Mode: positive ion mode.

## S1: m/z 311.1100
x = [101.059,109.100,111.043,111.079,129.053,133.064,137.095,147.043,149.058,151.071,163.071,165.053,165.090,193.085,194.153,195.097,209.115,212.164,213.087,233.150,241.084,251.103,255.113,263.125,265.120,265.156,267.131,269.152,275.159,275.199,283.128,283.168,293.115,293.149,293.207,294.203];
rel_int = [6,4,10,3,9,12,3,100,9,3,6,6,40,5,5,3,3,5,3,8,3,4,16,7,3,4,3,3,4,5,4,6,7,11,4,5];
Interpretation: Ion C15H19O7+, likely [M+H]+ of C15H18O7; structure open. Estimated probability 0.92. Retention time: 9.3 min.
Annotated peaks: m/z 101.059 C5H9O2+; m/z 109.100 C8H13+; m/z 111.043 C6H7O2+; m/z 129.053 C6H9O3+ loss of C9H10O4; m/z 133.064 C9H9O+ loss of C6H10O6; m/z 147.043 C9H7O2+ loss of C6H12O5; m/z 149.058 C9H9O2+ loss of C6H10O5; m/z 165.053 C9H9O3+ loss of C6H10O4; m/z 165.090 C10H13O2+ loss of C5H6O5; m/z 193.085 C11H13O3+ loss of C4H6O4

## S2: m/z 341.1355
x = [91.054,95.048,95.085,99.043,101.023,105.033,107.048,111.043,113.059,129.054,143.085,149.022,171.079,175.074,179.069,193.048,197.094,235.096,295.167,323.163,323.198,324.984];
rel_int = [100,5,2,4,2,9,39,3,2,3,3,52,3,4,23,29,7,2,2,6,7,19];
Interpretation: Ion C20H21O5+, likely [M+H]+ of C20H20O5; structure open. Estimated probability 0.95. Retention time: 10.3 min.
Annotated peaks: m/z 91.054 C7H7+; m/z 95.048 C6H7O+; m/z 105.033 C7H5O+; m/z 107.048 C7H7O+; m/z 149.022 C8H5O3+ loss of C12H16O2; m/z 175.074 C11H11O2+ loss of C9H10O3; m/z 179.069 C10H11O3+ loss of C10H10O2; m/z 193.048 C10H9O4+ loss of C10H12O; m/z 197.094 C14H13O+ loss of C6H8O4

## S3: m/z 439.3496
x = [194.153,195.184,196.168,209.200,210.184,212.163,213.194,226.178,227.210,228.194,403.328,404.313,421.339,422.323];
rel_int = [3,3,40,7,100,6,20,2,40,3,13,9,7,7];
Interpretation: Ion formula C25H47N2O4+; adduct and structure open. Estimated probability 0.94. Retention time: 9.5 min.
Annotated peaks: m/z 196.168 C12H22NO+; m/z 209.200 C13H25N2+; m/z 210.184 C13H24NO+; m/z 212.163 C12H22NO2+; m/z 213.194 C12H25N2O+; m/z 227.210 C13H27N2O+; m/z 403.328 C25H43N2O2+ loss of 2 H2O; m/z 404.313 C25H42NO3+ loss of H2O + NH3; m/z 421.339 C25H45N2O3+ loss of H2O; m/z 422.323 C25H44NO4+ loss of NH3

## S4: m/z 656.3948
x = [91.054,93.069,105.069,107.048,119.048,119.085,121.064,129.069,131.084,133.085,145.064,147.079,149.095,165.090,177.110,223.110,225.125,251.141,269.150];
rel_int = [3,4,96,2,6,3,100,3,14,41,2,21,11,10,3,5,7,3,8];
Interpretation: Ion C34H58NO11+, likely [M+NH4]+ of C34H54O11; structure open. Estimated probability 0.93. Retention time: 10.3 min.
Annotated peaks: m/z 105.069 C8H9+; m/z 119.048 C8H7O+; m/z 121.064 C8H9O+; m/z 131.084 C10H11+; m/z 133.085 C6H13O3+; m/z 147.079 C10H11O+; m/z 149.095 C10H13O+; m/z 165.090 C10H13O2+; m/z 223.110 C16H15O+; m/z 225.125 C16H17O+
Possible structures for C34H54O11 [M+NH4]+ (probability): CC(c1ccccc1)c1ccc(OCCOCCOCCOCCOCCOCCOCCOCCOCCOCCO)cc1 (in silico), p=0.08; CC(c1ccccc1)c1ccccc1OCCOCCOCCOCCOCCOCCOCCOCCOCCOCCO (in silico), p=0.03; none of these, p=0.89

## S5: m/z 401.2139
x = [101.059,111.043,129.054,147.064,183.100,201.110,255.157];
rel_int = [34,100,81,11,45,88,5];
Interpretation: Ion formula C20H33O8+; adduct and structure open. Estimated probability 1.00. Retention time: 9.5 min.
Annotated peaks: m/z 101.059 C5H9O2+; m/z 111.043 C6H7O2+; m/z 129.054 C6H9O3+; m/z 147.064 C6H11O4+; m/z 183.100 C10H15O3+; m/z 201.110 C10H17O4+; m/z 255.157 C14H23O4+ loss of C6H10O4

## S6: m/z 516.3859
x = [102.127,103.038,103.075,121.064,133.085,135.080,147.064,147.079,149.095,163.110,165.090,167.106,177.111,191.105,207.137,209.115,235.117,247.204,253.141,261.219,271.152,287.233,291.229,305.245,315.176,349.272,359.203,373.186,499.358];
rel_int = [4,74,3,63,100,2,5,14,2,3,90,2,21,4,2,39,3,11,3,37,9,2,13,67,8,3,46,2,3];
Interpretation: Ion C28H54NO7+, likely [M+NH4]+ of C28H50O7; structure open. Estimated probability 0.97. Retention time: 16.7 min.
Annotated peaks: m/z 103.038 C4H7O3+; m/z 121.064 C8H9O+; m/z 147.064 C6H11O4+; m/z 147.079 C10H11O+; m/z 165.090 C10H13O2+; m/z 209.115 C12H17O3+; m/z 247.204 C17H27O+; m/z 261.219 C18H29O+; m/z 271.152 C14H23O5+; m/z 359.203 C18H31O7+ loss of C10H23N

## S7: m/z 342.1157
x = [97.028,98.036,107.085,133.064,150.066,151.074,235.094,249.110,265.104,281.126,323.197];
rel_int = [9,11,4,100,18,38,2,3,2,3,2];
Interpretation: Formula only (level 4): ion C15H20NO8+; adduct uncertain. Retention time: 12.8 min.
Annotated peaks: m/z 97.028 C5H5O2+; m/z 133.064 C9H9O+; m/z 150.066 C9H10O2+•; m/z 151.074 C9H11O2+ loss of C6H9NO6

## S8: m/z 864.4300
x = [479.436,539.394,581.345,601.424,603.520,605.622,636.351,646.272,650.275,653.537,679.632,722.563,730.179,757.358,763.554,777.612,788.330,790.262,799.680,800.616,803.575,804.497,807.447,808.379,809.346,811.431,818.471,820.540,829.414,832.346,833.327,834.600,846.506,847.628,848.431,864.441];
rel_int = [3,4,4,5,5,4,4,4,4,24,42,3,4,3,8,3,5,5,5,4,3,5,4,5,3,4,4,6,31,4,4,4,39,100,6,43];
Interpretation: Not annotated. Retention time: 11.0 min.

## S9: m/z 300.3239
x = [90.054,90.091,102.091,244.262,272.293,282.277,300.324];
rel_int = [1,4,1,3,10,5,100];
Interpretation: Ion formula C19H42NO+; adduct and structure open. Estimated probability 0.97. Retention time: 20.3 min.
Annotated peaks: m/z 90.091 C4H12NO+; m/z 102.091 C5H12NO+ loss of C14H30; m/z 244.262 C15H34NO+ loss of C4H8; m/z 272.293 C17H38NO+ loss of C2H4; m/z 300.324 C19H42NO+ precursor

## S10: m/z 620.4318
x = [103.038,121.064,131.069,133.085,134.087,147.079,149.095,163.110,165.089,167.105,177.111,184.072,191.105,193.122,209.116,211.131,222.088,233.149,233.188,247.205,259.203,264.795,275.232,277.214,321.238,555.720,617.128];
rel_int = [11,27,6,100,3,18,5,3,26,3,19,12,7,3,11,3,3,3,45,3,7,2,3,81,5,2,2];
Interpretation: Ion C32H62NO10+, likely [M+NH4]+ of C32H58O10; structure open. Estimated probability 0.98. Retention time: 13.6 min.
Annotated peaks: m/z 103.038 C4H7O3+; m/z 121.064 C8H9O+; m/z 131.069 C6H11O3+; m/z 133.085 C6H13O3+; m/z 147.079 C10H11O+; m/z 149.095 C10H13O+; m/z 165.089 C10H13O2+; m/z 177.111 C8H17O4+; m/z 184.072 C9H12O4+•; m/z 191.105 C12H15O2+; m/z 209.116 C12H17O3+; m/z 233.188 C16H25O+; m/z 259.203 C18H27O+; m/z 277.214 C18H29O2+
Possible structures for C32H58O10 [M+NH4]+ (probability): Igepal CA, CC(C)(C)CC(C)(C)c1ccc(OCCOCCOCCOCCOCCOCCOCCOCCOCCO)cc1, p=0.44; CCCCCCCCc1ccc(OCCOCCOCCOCCOCCOCCOCCOCCOCCO)cc1, p=0.14; none of these, p=0.42

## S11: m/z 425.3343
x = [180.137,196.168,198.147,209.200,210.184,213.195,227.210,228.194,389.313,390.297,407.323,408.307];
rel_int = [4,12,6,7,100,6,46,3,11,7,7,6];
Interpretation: Ion formula C24H45N2O4+; adduct and structure open. Estimated probability 0.91. Retention time: 8.9 min.
Annotated peaks: m/z 196.168 C12H22NO+; m/z 198.147 C11H20NO2+; m/z 209.200 C13H25N2+; m/z 210.184 C13H24NO+; m/z 213.195 C12H25N2O+; m/z 227.210 C13H27N2O+ loss of C11H18O3; m/z 389.313 C24H41N2O2+ loss of 2 H2O; m/z 390.297 C24H40NO3+ loss of H2O + NH3; m/z 407.323 C24H43N2O3+ loss of H2O; m/z 408.307 C24H42NO4+ loss of NH3

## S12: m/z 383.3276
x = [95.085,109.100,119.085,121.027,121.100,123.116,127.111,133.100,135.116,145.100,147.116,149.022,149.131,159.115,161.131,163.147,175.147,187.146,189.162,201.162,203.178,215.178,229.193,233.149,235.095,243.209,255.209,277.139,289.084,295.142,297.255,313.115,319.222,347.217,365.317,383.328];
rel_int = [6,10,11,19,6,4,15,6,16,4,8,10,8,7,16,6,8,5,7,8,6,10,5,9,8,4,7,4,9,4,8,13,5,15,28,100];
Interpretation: Ion formula C27H43O+; adduct and structure open. Estimated probability 0.99. Retention time: 14.1 min.
Annotated peaks: m/z 95.085 C7H11+; m/z 109.100 C8H13+; m/z 119.085 C9H11+; m/z 121.100 C9H13+; m/z 123.116 C9H15+; m/z 127.111 C8H15O+; m/z 133.100 C10H13+; m/z 135.116 C10H15+; m/z 145.100 C11H13+; m/z 147.116 C11H15+; m/z 149.131 C11H17+; m/z 159.115 C12H15+; m/z 161.131 C12H17+; m/z 163.147 C12H19+; m/z 175.147 C13H19+; m/z 187.146 C14H19+ loss of C13H24O; m/z 189.162 C14H21+ loss of C13H22O; m/z 201.162 C15H21+ loss of C12H22O; m/z 203.178 C15H23+ loss of C12H20O; m/z 215.178 C16H23+ loss of C11H20O; m/z 229.193 C17H25+ loss of C10H18O; m/z 243.209 C18H27+ loss of C9H16O; m/z 255.209 C19H27+ loss of C8H16O; m/z 297.255 C22H33+ loss of C5H10O; m/z 365.317 C27H41+ loss of H2O; m/z 383.328 C27H43O+ precursor

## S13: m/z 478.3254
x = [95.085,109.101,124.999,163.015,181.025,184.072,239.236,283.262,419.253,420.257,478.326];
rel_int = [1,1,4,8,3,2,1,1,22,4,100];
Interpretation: Ion formula C24H49NO6P+; adduct and structure open. Estimated probability 0.99. Retention time: 17.7 min.
Annotated peaks: m/z 124.999 C2H6O4P+; m/z 163.015 C5H8O4P+; m/z 181.025 C5H10O5P+; m/z 184.072 C5H15NO4P+; m/z 239.236 C16H31O+; m/z 283.262 C18H35O2+ loss of C6H14NO4P; m/z 419.253 C21H40O6P+ loss of C3H9N; m/z 478.326 C24H49NO6P+ precursor

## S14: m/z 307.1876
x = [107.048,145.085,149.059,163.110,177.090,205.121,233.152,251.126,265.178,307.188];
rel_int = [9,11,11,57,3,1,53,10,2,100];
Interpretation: Ion formula C18H27O4+; adduct and structure open. Estimated probability 0.94. Retention time: 12.1 min.
Annotated peaks: m/z 107.048 C7H7O+; m/z 145.085 C7H13O3+ loss of C11H14O; m/z 149.059 C9H9O2+ loss of C9H18O2; m/z 163.110 C11H15O+ loss of C7H12O3; m/z 177.090 C11H13O2+ loss of C7H14O2; m/z 233.152 C15H21O2+ loss of C3H6O2; m/z 251.126 C14H19O4+ loss of C4H8; m/z 307.188 C18H27O4+ precursor

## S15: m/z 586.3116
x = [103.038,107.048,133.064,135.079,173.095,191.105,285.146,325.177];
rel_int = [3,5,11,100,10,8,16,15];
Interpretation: Ion C36H44NO6+, likely [M+NH4]+ of C36H40O6; structure open. Estimated probability 0.94. Retention time: 13.7 min.
Annotated peaks: m/z 107.048 C7H7O+; m/z 133.064 C9H9O+; m/z 135.079 C9H11O+; m/z 173.095 C12H13O+; m/z 191.105 C12H15O2+; m/z 285.146 C18H21O3+; m/z 325.177 C21H25O3+
Possible structures for C36H40O6 [M+NH4]+ (probability): CC(C)(c1ccc(O)cc1)c1ccc(OCC(O)COc2ccc(C(C)(C)c3ccc(OCC4CO4)cc3)cc2)cc1, p=0.22; CC1(C)c2ccc(cc2)OCC(O)COc2ccc(cc2)C(C)(C)c2ccc(cc2)OCC(O)COc2ccc1cc2, p=0.22; none of these, p=0.56

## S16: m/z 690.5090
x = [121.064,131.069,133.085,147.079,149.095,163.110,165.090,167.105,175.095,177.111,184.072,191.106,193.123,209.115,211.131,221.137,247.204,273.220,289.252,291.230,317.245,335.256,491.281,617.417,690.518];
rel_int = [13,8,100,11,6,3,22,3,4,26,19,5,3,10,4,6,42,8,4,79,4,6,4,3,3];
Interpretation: Ion C37H72NO10+, likely [M+NH4]+ of C37H68O10; structure open. Likely class: Phenol ethers. Estimated probability 0.98. Retention time: 18.7 min.
Annotated peaks: m/z 121.064 C8H9O+; m/z 131.069 C6H11O3+; m/z 147.079 C10H11O+; m/z 149.095 C10H13O+; m/z 165.090 C10H13O2+; m/z 184.072 C9H12O4+•; m/z 191.106 C12H15O2+; m/z 209.115 C12H17O3+; m/z 247.204 C17H27O+; m/z 273.220 C19H29O+; m/z 291.230 C19H31O2+; m/z 317.245 C21H33O2+; m/z 335.256 C21H35O3+
Possible structures for C37H68O10 [M+NH4]+ (probability): CCCCCCCCCc1ccc(OCCOCCOCCOCCOCCOCCOCCOCCOCCOCCCC)cc1, p=0.13; CCCCCCCCCc1ccc(OCCOCCOCCOCCOCCOCCOCCOCCOCCOC(C)(C)C)cc1 (in silico), p=0.07; none of these, p=0.80

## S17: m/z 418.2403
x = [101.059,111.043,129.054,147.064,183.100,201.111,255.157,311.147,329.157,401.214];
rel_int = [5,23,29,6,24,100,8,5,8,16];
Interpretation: Ion formula C20H36NO8+; adduct and structure open. Estimated probability 1.00. Retention time: 9.5 min.
Annotated peaks: m/z 101.059 C5H9O2+; m/z 111.043 C6H7O2+; m/z 129.054 C6H9O3+; m/z 147.064 C6H11O4+; m/z 183.100 C10H15O3+; m/z 201.111 C10H17O4+; m/z 255.157 C14H23O4+ loss of C6H13NO4; m/z 329.157 C16H25O7+ loss of C4H11NO; m/z 401.214 C20H33O8+ loss of NH3

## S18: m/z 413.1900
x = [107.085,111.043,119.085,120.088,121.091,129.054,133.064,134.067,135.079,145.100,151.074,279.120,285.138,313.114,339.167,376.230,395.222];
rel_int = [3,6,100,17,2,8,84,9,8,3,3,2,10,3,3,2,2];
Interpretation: C22H30NaO6+ fits the precursor and fragments; [M+Na]+ of C22H30O6. Structure not assigned. Retention time: 12.0 min.
Annotated peaks: m/z 111.043 C6H7O2+; m/z 119.085 C9H11+; m/z 129.054 C6H9O3+; m/z 133.064 C9H9O+; m/z 135.079 C9H11O+

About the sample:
Organism or sample type: Homo sapiens
Acquired on: LTQ Orbitrap Velos
Preparation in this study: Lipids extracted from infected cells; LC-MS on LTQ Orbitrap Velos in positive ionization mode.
Sample: material: cells; strain: 2B4; dose: MOI 5; time: 72 h post-infection; method: lipidomics, positive ionization, LTQ Orbitrap Velos; treatment: mock infection
Study: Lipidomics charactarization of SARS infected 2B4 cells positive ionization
